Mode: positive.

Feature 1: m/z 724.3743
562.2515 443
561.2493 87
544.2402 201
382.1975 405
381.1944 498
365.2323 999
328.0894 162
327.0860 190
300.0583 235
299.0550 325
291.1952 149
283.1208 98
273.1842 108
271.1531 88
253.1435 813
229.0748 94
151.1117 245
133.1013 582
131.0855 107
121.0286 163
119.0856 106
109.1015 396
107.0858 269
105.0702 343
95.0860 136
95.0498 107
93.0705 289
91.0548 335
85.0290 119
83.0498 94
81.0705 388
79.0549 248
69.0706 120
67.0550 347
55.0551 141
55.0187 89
Ion formula C33H58NO16+; adduct and structure open. Estimated probability 0.97. CE 27.5.
Assigned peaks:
  55.0187 C3H3O+
  55.0551 C4H7+
  67.0550 C5H7+
  69.0706 C5H9+
  79.0549 C6H7+
  81.0705 C6H9+
  83.0498 C5H7O+
  85.0290 C4H5O2+
  91.0548 C7H7+
  93.0705 C7H9+
  95.0498 C6H7O+
  95.0860 C7H11+
  105.0702 C8H9+
  107.0858 C8H11+
  109.1015 C8H13+
  119.0856 C9H11+
  121.0286 C7H5O2+
  131.0855 C10H11+
  133.1013 C10H13+
  151.1117 C10H15O+
  253.1435 C14H21O4+
  291.1952 C18H27O3+
  299.0550 C16H11O6+
  327.0860 C18H15O6+
  365.2323 C21H33O5+
  381.1944 C23H27NO4+•
  562.2515 C25H40NO13+ (C8H18O3 lost)

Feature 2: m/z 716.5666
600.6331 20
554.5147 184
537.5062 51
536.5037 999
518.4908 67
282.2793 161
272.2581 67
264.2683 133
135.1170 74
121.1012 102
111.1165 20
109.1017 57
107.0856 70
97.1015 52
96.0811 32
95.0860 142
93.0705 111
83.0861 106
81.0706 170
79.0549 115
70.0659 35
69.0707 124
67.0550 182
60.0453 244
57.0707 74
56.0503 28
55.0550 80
Ion formula C40H78NO9+; adduct and structure open. Likely class: Sphingolipids. Estimated probability 0.99. CE 27.5.
Assigned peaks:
  55.0550 C4H7+
  57.0707 C4H9+
  60.0453 C2H6NO+
  67.0550 C5H7+
  69.0707 C5H9+
  79.0549 C6H7+
  81.0706 C6H9+
  83.0861 C6H11+
  93.0705 C7H9+
  95.0860 C7H11+
  97.1015 C7H13+
  107.0856 C8H11+
  109.1017 C8H13+
  121.1012 C9H13+
  135.1170 C10H15+
  264.2683 C18H34N+
  272.2581 C16H34NO2+
  282.2793 C18H36NO+
  536.5037 C34H66NO3+ (C6H12O6 lost)
  554.5147 C34H68NO4+ (C6H10O5 lost)

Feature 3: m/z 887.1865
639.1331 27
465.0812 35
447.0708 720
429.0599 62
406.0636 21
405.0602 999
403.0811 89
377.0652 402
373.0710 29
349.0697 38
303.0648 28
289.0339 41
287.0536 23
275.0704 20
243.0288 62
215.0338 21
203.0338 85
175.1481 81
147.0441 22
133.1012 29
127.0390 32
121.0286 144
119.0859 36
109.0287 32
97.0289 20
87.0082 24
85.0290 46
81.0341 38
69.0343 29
No annotation. CE 27.5.

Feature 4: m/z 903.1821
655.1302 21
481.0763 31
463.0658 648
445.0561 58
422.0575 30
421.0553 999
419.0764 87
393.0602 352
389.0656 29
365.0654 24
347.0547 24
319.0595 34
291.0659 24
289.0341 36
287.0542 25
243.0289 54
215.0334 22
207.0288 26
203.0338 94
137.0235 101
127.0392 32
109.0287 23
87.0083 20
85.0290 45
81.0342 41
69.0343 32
Unassigned. CE 27.5.

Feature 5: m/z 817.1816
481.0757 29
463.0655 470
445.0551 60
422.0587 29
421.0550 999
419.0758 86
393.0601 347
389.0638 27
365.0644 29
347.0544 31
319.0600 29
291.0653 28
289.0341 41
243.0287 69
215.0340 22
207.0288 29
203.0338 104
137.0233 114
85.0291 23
Unassigned. CE 27.5.

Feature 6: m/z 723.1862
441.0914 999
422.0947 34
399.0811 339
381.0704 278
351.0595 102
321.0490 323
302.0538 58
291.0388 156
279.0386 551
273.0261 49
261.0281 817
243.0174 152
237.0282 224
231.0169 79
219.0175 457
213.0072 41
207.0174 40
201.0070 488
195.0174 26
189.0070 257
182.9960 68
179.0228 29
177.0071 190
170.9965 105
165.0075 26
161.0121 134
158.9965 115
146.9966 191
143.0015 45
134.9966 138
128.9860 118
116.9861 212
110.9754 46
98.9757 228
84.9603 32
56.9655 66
No confident match or formula. CE 27.5.

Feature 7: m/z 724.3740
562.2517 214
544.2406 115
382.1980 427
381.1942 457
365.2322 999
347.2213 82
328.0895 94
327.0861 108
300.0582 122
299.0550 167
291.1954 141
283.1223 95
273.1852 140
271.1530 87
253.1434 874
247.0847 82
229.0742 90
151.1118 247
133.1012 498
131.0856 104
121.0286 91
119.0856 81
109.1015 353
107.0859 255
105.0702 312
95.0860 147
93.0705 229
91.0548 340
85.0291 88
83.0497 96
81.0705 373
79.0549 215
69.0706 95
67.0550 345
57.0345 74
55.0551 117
Ion formula C33H58NO16+; adduct and structure open. Estimated probability 0.97. CE 27.5.
Assigned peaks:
  55.0551 C4H7+
  57.0345 C3H5O+
  67.0550 C5H7+
  69.0706 C5H9+
  79.0549 C6H7+
  81.0705 C6H9+
  83.0497 C5H7O+
  85.0291 C4H5O2+
  91.0548 C7H7+
  93.0705 C7H9+
  95.0860 C7H11+
  105.0702 C8H9+
  107.0859 C8H11+
  109.1015 C8H13+
  119.0856 C9H11+
  121.0286 C7H5O2+
  131.0856 C10H11+
  133.1012 C10H13+
  151.1118 C10H15O+
  253.1434 C14H21O4+
  273.1852 C18H25O2+
  291.1954 C18H27O3+
  299.0550 C16H11O6+
  327.0861 C18H15O6+
  347.2213 C21H31O4+
  365.2322 C21H33O5+
  381.1942 C23H27NO4+•
  382.1980 C20H30O7+•
  562.2517 C25H40NO13+ (C8H18O3 lost)

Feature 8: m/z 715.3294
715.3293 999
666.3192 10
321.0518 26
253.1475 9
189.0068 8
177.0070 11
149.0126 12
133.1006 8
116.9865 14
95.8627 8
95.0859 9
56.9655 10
No confident match or formula. CE 27.5.

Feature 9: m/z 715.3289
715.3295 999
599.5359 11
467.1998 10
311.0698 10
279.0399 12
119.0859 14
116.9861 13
No confident match or formula. CE 27.5.

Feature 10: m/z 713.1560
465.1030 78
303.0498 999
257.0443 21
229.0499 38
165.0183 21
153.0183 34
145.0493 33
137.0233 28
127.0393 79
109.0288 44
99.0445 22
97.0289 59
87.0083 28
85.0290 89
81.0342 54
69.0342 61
Ion C30H33O20+, likely [M+H]+ of C30H32O20; structure open. Likely class: Flavonoids. Estimated probability 0.98. CE 27.5.
Possible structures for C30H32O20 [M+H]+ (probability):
  0.13 O=C(O)CC(=O)OCC1OC(Oc2c(-c3ccc(OC4OC(CO)C(O)C(O)C4O)c(O)c3)oc3cc(O)cc(O)c3c2=O)C(O)C(O)C1O
  0.11 O=C(O)CC(=O)OCC1OC(OCC2OC(Oc3c(-c4ccc(O)c(O)c4)oc4cc(O)cc(O)c4c3=O)C(O)C(O)C2O)C(O)C(O)C1O (in silico)
  0.03 O=C(O)CC(=O)OCC1OC(Oc2c(-c3ccc(O)c(OC4OC(CO)C(O)C(O)C4O)c3)oc3cc(O)cc(O)c3c2=O)C(O)C(O)C1O (in silico)
  0.73 other
Assigned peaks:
  69.0342 C4H5O+
  81.0342 C5H5O+
  85.0290 C4H5O2+
  97.0289 C5H5O2+
  109.0288 C6H5O2+
  127.0393 C6H7O3+
  303.0498 C15H11O7+
  465.1030 C21H21O12+

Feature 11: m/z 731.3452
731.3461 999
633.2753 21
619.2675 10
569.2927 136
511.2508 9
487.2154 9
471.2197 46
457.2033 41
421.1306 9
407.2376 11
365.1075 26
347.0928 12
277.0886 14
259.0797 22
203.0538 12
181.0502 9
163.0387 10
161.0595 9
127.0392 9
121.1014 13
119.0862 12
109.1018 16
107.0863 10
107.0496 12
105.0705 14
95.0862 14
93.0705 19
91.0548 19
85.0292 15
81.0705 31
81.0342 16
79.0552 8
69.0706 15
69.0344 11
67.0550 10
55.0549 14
Ion C33H56NaO16+, likely [M+Na]+ of C33H56O16; structure open. Estimated probability 0.93. CE 27.5.
Assigned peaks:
  55.0549 C4H7+
  67.0550 C5H7+
  69.0344 C4H5O+
  69.0706 C5H9+
  79.0552 C6H7+
  81.0342 C5H5O+
  81.0705 C6H9+
  85.0292 C4H5O2+
  91.0548 C7H7+
  93.0705 C7H9+
  95.0862 C7H11+
  105.0705 C8H9+
  107.0496 C7H7O+
  107.0863 C8H11+
  109.1018 C8H13+
  119.0862 C9H11+
  121.1014 C9H13+
  127.0392 C6H7O3+
  161.0595 C10H9O2+
  163.0387 C9H7O3+
  181.0502 C9H9O4+
  203.0538 C6H12NaO6+
  259.0797 C9H16NaO7+
  347.0928 C21H15O5+
  365.1075 C14H21O11+
  471.2197 C21H36NaO10+
  487.2154 C21H36NaO11+
  511.2508 C24H40NaO10+
  569.2927 C27H46NaO11+ (C6H10O5 lost)
  731.3461 precursor

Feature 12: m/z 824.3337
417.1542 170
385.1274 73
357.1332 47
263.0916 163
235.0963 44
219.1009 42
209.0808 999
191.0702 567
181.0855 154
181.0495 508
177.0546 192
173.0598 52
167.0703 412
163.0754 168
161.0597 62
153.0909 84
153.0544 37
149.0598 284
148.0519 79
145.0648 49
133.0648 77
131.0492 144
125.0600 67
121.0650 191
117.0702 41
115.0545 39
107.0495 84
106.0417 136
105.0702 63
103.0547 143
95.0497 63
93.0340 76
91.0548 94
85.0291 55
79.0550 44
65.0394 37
Ion C39H54NO18+, likely [M+NH4]+ of C39H50O18; structure open. Likely class: Lignan glycosides. Estimated probability 0.99. CE 27.5.
Assigned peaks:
  79.0550 C6H7+
  85.0291 C4H5O2+
  91.0548 C7H7+
  93.0340 C6H5O+
  95.0497 C6H7O+
  103.0547 C8H7+
  105.0702 C8H9+
  106.0417 C7H6O+•
  107.0495 C7H7O+
  117.0702 C9H9+
  121.0650 C8H9O+
  125.0600 C7H9O2+
  131.0492 C9H7O+
  133.0648 C9H9O+
  145.0648 C10H9O+
  149.0598 C9H9O2+
  153.0909 C9H13O2+
  161.0597 C10H9O2+
  163.0754 C10H11O2+
  167.0703 C9H11O3+
  173.0598 C11H9O2+
  177.0546 C10H9O3+
  181.0495 C9H9O4+
  181.0855 C10H13O3+
  191.0702 C11H11O3+
  209.0808 C11H13O4+
  219.1009 C13H15O3+
  235.0963 C13H15O4+
  263.0916 C14H15O5+
  357.1332 C20H21O6+
  417.1542 C22H25O8+

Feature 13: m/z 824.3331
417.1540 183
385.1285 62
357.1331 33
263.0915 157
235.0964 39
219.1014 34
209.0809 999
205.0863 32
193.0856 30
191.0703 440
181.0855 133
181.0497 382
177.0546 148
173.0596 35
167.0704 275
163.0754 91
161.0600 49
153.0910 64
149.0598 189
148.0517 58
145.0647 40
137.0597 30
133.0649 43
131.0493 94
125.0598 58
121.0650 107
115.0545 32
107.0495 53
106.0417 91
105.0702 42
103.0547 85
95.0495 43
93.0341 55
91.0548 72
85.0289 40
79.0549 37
Ion C39H54NO18+, likely [M+NH4]+ of C39H50O18; structure open. Likely class: Lignan glycosides. Estimated probability 0.99. CE 27.5.
Assigned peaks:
  85.0289 C4H5O2+
  91.0548 C7H7+
  93.0341 C6H5O+
  95.0495 C6H7O+
  103.0547 C8H7+
  105.0702 C8H9+
  107.0495 C7H7O+
  121.0650 C8H9O+
  125.0598 C7H9O2+
  131.0493 C9H7O+
  133.0649 C9H9O+
  145.0647 C10H9O+
  149.0598 C9H9O2+
  153.0910 C9H13O2+
  161.0600 C10H9O2+
  163.0754 C10H11O2+
  167.0704 C9H11O3+
  177.0546 C10H9O3+
  181.0497 C9H9O4+
  181.0855 C10H13O3+
  191.0703 C11H11O3+
  209.0809 C11H13O4+
  263.0915 C14H15O5+
  385.1285 C21H21O7+
  417.1540 C22H25O8+

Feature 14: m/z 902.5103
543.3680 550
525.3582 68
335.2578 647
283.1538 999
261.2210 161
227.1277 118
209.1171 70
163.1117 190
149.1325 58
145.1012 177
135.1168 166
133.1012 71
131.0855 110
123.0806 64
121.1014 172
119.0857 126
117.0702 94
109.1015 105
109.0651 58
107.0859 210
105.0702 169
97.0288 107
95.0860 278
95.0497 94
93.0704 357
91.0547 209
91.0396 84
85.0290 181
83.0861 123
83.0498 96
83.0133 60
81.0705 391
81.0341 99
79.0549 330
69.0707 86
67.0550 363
Ion C45H76NO17+, likely [M+NH4]+ of C45H72O17; structure open. Estimated probability 0.94. CE 27.5.
Assigned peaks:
  67.0550 C5H7+
  69.0707 C5H9+
  79.0549 C6H7+
  81.0341 C5H5O+
  81.0705 C6H9+
  83.0133 C4H3O2+
  83.0498 C5H7O+
  83.0861 C6H11+
  85.0290 C4H5O2+
  91.0396 C3H7O3+
  91.0547 C7H7+
  93.0704 C7H9+
  95.0497 C6H7O+
  95.0860 C7H11+
  97.0288 C5H5O2+
  105.0702 C8H9+
  107.0859 C8H11+
  109.0651 C7H9O+
  109.1015 C8H13+
  117.0702 C9H9+
  119.0857 C9H11+
  121.1014 C9H13+
  123.0806 C8H11O+
  131.0855 C10H11+
  133.1012 C10H13+
  135.1168 C10H15+
  145.1012 C11H13+
  149.1325 C11H17+
  163.1117 C11H15O+
  209.1171 C12H17O3+
  227.1277 C12H19O4+
  261.2210 C18H29O+
  283.1538 C15H23O5+
  335.2578 C21H35O3+
  525.3582 C33H49O5+
  543.3680 C33H51O6+

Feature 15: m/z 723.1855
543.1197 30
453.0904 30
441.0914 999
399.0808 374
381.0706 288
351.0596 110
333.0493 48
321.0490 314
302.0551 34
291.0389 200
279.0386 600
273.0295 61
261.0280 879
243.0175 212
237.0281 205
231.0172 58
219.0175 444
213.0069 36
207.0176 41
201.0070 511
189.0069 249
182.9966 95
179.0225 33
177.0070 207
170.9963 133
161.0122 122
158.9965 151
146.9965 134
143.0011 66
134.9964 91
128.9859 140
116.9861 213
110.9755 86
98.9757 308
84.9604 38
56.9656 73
Not annotated. CE 27.5.

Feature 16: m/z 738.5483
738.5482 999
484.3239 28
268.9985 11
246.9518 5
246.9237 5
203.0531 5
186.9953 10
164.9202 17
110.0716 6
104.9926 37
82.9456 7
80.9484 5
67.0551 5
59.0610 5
No confident match or formula. CE 27.5.

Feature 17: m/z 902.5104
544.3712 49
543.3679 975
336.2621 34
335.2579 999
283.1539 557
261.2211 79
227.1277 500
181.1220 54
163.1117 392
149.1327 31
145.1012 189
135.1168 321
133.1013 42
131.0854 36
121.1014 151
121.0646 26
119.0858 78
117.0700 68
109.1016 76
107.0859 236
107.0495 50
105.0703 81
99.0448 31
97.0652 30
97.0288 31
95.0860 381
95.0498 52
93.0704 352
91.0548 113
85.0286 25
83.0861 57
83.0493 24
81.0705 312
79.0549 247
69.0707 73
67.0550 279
Ion C45H76NO17+, likely [M+NH4]+ of C45H72O17; structure open. Estimated probability 0.93. CE 27.5.
Assigned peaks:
  67.0550 C5H7+
  69.0707 C5H9+
  79.0549 C6H7+
  81.0705 C6H9+
  83.0861 C6H11+
  91.0548 C7H7+
  93.0704 C7H9+
  95.0498 C6H7O+
  95.0860 C7H11+
  105.0703 C8H9+
  107.0495 C7H7O+
  107.0859 C8H11+
  109.1016 C8H13+
  117.0700 C9H9+
  119.0858 C9H11+
  121.1014 C9H13+
  133.1013 C10H13+
  135.1168 C10H15+
  145.1012 C11H13+
  163.1117 C11H15O+
  181.1220 C11H17O2+
  227.1277 C12H19O4+
  261.2211 C18H29O+
  283.1539 C15H23O5+
  335.2579 C21H35O3+
  543.3679 C33H51O6+

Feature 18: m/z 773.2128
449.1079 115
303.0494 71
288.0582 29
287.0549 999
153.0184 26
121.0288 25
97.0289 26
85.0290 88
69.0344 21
Ion formula C33H41O21+; adduct and structure open. Likely class: Flavonoids. Estimated probability 1.00. CE 27.5.
Assigned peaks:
  85.0290 C4H5O2+
  287.0549 C15H11O6+
  303.0494 C15H11O7+
  449.1079 C21H21O11+

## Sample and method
Source given for the study: Morus alba
MS platform: Q Exactive
Data set: Reference metabolome of Morus alba, several tissues, redundant spectra removed
